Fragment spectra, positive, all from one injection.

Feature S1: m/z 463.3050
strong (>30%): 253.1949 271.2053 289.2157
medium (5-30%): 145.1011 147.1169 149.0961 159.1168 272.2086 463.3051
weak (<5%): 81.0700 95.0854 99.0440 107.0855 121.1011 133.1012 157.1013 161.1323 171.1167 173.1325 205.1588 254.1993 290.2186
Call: Ion C27H43O6+, likely [M+H]+ of C27H42O6; structure open. (p = 0.92). Retention time: 339 s.
Peak assignments: 99.0440 = C5H7O2+ | 145.1011 = C11H13+ | 147.1169 = C11H15+ | 149.0961 = C10H13O+ | 159.1168 = C12H15+ | 253.1949 = C19H25+ | 271.2053 = C19H27O+ | 289.2157 = C19H29O2+ | 463.3051 = precursor

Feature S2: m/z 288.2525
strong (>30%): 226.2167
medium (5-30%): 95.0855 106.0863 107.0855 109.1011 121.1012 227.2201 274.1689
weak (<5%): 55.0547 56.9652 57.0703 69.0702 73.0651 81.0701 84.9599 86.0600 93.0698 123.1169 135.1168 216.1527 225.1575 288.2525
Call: Ion C16H34NO3+, likely [M+H]+ of C16H33NO3; structure open. Class: Fatty Acyls. (p = 0.90). Retention time: 340 s.
Structure candidates for C16H33NO3 [M+H]+, most likely first: N-[2-(2-hydroxyethoxy)ethyl]dodecanamide, CCCCCCCCCCCC(=O)NCCOCCO, p=53% | something else, p=47%
Peak assignments: 57.0703 = C4H9+ | 81.0701 = C6H9+ | 86.0600 = C4H8NO+ | 93.0698 = C7H9+ | 95.0855 = C7H11+ | 106.0863 = C4H12NO2+ | 107.0855 = C8H11+ | 109.1011 = C8H13+ | 121.1012 = C9H13+ | 226.2167 = C14H28NO+ loss of C2H6O2 | 288.2525 = precursor

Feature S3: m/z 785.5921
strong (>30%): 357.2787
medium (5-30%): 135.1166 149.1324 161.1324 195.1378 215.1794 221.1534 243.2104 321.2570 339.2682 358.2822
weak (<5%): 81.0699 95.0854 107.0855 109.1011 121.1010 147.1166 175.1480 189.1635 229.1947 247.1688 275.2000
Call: Composition C48H81O8+; not identified further. Class: Steroids and steroid derivatives. (p = 1.00). Retention time: 343 s.
Structure candidates for C24H40O4 [2M+H]+, most likely first: Deoxycholic acid, CC(CCC(=O)O)C1CCC2C3CCC4CC(O)CCC4(C)C3CC(O)C12C, p=30% | ChenoDeoxyCholic acid, CC(CCC(=O)O)C1CCC2C3C(O)CC4CC(O)CCC4(C)C3CCC12C, p=13% | Hyodeoxycholic acid, CC(CCC(=O)O)C1CCC2C3CC(O)C4CC(O)CCC4(C)C3CCC12C, p=5% | CC(CCC(=O)O)C1CCC2C3CCC4CC(O)CCC4(C)C3C(O)CC12C, p=4% | 1beta,3alpha-Dihydroxy-5beta-cholan-24-oic Acid, CC(CCC(=O)O)C1CCC2C3CCC4CC(O)CC(O)C4(C)C3CCC12C, p=3% | something else, p=45%
Peak assignments: 81.0699 = C6H9+ | 95.0854 = C7H11+ | 121.1010 = C9H13+ | 135.1166 = C10H15+ | 147.1166 = C11H15+ | 149.1324 = C11H17+ | 161.1324 = C12H17+ | 175.1480 = C13H19+ | 195.1378 = C12H19O2+ | 215.1794 = C16H23+ | 221.1534 = C14H21O2+ | 243.2104 = C18H27+ | 247.1688 = C16H23O2+ | 321.2570 = C24H33+ | 339.2682 = C24H35O+ | 357.2787 = C24H37O2+

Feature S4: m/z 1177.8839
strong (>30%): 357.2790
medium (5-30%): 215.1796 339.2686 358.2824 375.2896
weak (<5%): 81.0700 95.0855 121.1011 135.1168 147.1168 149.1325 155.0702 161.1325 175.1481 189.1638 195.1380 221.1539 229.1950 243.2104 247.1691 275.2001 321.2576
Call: No annotation. Retention time: 344 s.

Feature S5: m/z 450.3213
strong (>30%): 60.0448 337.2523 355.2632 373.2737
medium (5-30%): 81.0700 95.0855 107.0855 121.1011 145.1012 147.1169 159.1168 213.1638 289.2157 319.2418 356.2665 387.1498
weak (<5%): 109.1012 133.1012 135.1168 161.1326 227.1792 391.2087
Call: Best ion formula, uncertain: C26H44NO5+. (p = 0.78). Retention time: 345 s.
Peak assignments: 81.0700 = C6H9+ | 95.0855 = C7H11+ | 107.0855 = C8H11+ | 109.1012 = C8H13+ | 121.1011 = C9H13+ | 133.1012 = C10H13+ | 135.1168 = C10H15+ | 145.1012 = C11H13+ | 147.1169 = C11H15+ | 159.1168 = C12H15+ | 161.1326 = C12H17+ | 213.1638 = C16H21+ | 227.1792 = C17H23+ | 289.2157 = C19H29O2+ | 319.2418 = C24H31+ | 337.2523 = C24H33O+ | 355.2632 = C24H35O2+ loss of C2H9NO3 | 373.2737 = C24H37O3+ loss of C2H7NO2

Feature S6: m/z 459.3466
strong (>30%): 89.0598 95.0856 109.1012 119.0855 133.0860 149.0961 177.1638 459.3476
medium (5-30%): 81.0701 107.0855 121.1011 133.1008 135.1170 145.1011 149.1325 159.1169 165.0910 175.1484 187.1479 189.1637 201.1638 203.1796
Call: Ion C29H47O4+, likely [M+H]+ of C29H46O4; structure open. (p = 0.96). Retention time: 347 s.
Peak assignments: 81.0701 = C6H9+ | 95.0856 = C7H11+ | 107.0855 = C8H11+ | 109.1012 = C8H13+ | 119.0855 = C9H11+ | 121.1011 = C9H13+ | 133.1008 = C10H13+ | 135.1170 = C10H15+ | 145.1011 = C11H13+ | 149.0961 = C10H13O+ | 149.1325 = C11H17+ | 159.1169 = C12H15+ | 165.0910 = C10H13O2+ | 175.1484 = C13H19+ | 177.1638 = C13H21+ | 187.1479 = C14H19+ | 189.1637 = C14H21+ | 201.1638 = C15H21+ | 203.1796 = C15H23+ | 459.3476 = precursor

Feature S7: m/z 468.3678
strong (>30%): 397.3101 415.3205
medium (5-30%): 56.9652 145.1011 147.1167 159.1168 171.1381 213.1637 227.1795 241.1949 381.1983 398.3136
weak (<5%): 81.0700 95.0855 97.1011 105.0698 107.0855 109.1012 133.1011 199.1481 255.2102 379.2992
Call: trihydroxycholestanoic acid, C27H46O5, [M+NH4]+, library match (level 2). SMILES OC1CCC2(C)C(C1)CC(O)C1C2CC(O)C2(C)C(C(C)CCCC(C)C(=O)O)CCC12. Class: Lipids and lipid-like molecules / Steroids and steroid derivatives. Retention time: 348 s.
Peak assignments: 81.0700 = C6H9+ | 95.0855 = C7H11+ | 97.1011 = C7H13+ | 105.0698 = C8H9+ | 107.0855 = C8H11+ | 109.1012 = C8H13+ | 133.1011 = C10H13+ | 145.1011 = C11H13+ | 147.1167 = C11H15+ | 159.1168 = C12H15+ | 199.1481 = C15H19+ | 213.1637 = C16H21+ | 227.1795 = C17H23+ | 241.1949 = C18H25+ | 255.2102 = C19H27+ | 379.2992 = C27H39O+ loss of H11NO4 | 397.3101 = C27H41O2+ loss of H9NO3 | 415.3205 = C27H43O3+ loss of 2 H2O + NH3

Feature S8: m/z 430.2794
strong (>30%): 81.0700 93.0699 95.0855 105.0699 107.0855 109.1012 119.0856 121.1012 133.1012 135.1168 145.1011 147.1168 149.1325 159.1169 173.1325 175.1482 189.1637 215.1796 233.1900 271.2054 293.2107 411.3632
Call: Ion C22H40NO7+, likely [M+NH4]+ of C22H36O7; structure open. (p = 0.95). Retention time: 350 s.
Peak assignments: 81.0700 = C6H9+ | 93.0699 = C7H9+ | 95.0855 = C7H11+ | 105.0699 = C8H9+ | 107.0855 = C8H11+ | 109.1012 = C8H13+ | 119.0856 = C9H11+ | 121.1012 = C9H13+ | 133.1012 = C10H13+ | 135.1168 = C10H15+ | 145.1011 = C11H13+ | 147.1168 = C11H15+ | 149.1325 = C11H17+ | 159.1169 = C12H15+ | 173.1325 = C13H17+ | 175.1482 = C13H19+ | 189.1637 = C14H21+ | 215.1796 = C16H23+ | 233.1900 = C16H25O+ | 271.2054 = C19H27O+ | 293.2107 = C18H29O3+

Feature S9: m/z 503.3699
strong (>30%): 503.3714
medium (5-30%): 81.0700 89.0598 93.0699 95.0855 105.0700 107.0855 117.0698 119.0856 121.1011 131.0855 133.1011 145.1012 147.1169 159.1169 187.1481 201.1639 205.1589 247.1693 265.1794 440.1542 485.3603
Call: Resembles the [M+H]+ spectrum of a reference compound (CC(C(O)C=CC(C)(C)O)C1CCC2(C)C3C(=O)C=C4C(CCC(O)C4(C)C)C3(C)CCC12C, m/z 473.3625); the precursor differs by +CH2O. (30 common, 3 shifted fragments) So [M+H]+ of C31H50O5. The scaffold is a hypothesis. Retention time: 352 s.
Peak assignments: 81.0700 = C6H9+ | 93.0699 = C7H9+ | 95.0855 = C7H11+ | 105.0700 = C8H9+ | 107.0855 = C8H11+ | 117.0698 = C9H9+ | 119.0856 = C9H11+ | 121.1011 = C9H13+ | 131.0855 = C10H11+ | 133.1011 = C10H13+ | 145.1012 = C11H13+ | 147.1169 = C11H15+ | 159.1169 = C12H15+ | 187.1481 = C14H19+ | 201.1639 = C15H21+ | 205.1589 = C14H21O+ | 503.3714 = precursor

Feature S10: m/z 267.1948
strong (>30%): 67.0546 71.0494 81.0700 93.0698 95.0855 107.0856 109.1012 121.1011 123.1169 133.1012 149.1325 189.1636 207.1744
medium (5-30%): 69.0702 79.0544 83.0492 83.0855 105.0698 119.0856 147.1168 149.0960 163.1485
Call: Composition C16H27O3+; not identified further. (p = 0.99). Retention time: 352 s.
Peak assignments: 67.0546 = C5H7+ | 69.0702 = C5H9+ | 71.0494 = C4H7O+ | 79.0544 = C6H7+ | 81.0700 = C6H9+ | 83.0492 = C5H7O+ | 83.0855 = C6H11+ | 93.0698 = C7H9+ | 95.0855 = C7H11+ | 105.0698 = C8H9+ | 107.0856 = C8H11+ | 109.1012 = C8H13+ | 119.0856 = C9H11+ | 121.1011 = C9H13+ | 123.1169 = C9H15+ | 133.1012 = C10H13+ | 147.1168 = C11H15+ | 149.0960 = C10H13O+ | 149.1325 = C11H17+ | 163.1485 = C12H19+ | 189.1636 = C14H21+ loss of C2H6O3 | 207.1744 = C14H23O+ loss of C2H4O2

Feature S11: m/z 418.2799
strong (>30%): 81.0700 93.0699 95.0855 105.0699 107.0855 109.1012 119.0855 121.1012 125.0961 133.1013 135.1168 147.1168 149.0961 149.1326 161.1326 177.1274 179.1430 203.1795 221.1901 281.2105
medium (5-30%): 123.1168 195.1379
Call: Ion C21H40NO7+, likely [M+NH4]+ of C21H36O7; structure open. (p = 0.98). Retention time: 353 s.
Peak assignments: 81.0700 = C6H9+ | 93.0699 = C7H9+ | 95.0855 = C7H11+ | 105.0699 = C8H9+ | 107.0855 = C8H11+ | 109.1012 = C8H13+ | 119.0855 = C9H11+ | 121.1012 = C9H13+ | 123.1168 = C9H15+ | 125.0961 = C8H13O+ | 133.1013 = C10H13+ | 135.1168 = C10H15+ | 147.1168 = C11H15+ | 149.0961 = C10H13O+ | 149.1326 = C11H17+ | 161.1326 = C12H17+ | 177.1274 = C12H17O+ | 179.1430 = C12H19O+ | 195.1379 = C12H19O2+ | 203.1795 = C15H23+ | 221.1901 = C15H25O+ | 281.2105 = C17H29O3+

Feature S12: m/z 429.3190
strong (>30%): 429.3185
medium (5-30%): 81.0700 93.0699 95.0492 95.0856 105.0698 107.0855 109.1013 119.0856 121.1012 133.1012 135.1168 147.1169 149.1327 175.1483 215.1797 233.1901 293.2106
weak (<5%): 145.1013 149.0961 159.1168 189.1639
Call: Formula only (level 4): C24H44O6, [M+H]+. Retention time: 360 s.
Peak assignments: 81.0700 = C6H9+ | 93.0699 = C7H9+ | 95.0492 = C6H7O+ | 95.0856 = C7H11+ | 105.0698 = C8H9+ | 107.0855 = C8H11+ | 109.1013 = C8H13+ | 119.0856 = C9H11+ | 121.1012 = C9H13+ | 133.1012 = C10H13+ | 135.1168 = C10H15+ | 145.1013 = C11H13+ | 147.1169 = C11H15+ | 149.0961 = C10H13O+ | 149.1327 = C11H17+ | 159.1168 = C12H15+ | 175.1483 = C13H19+ | 189.1639 = C14H21+ | 215.1797 = C16H23+ | 233.1901 = C16H25O+ | 429.3185 = precursor

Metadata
Organism or sample type: Homo sapiens
Mass spectrometer: Q Exactive
Study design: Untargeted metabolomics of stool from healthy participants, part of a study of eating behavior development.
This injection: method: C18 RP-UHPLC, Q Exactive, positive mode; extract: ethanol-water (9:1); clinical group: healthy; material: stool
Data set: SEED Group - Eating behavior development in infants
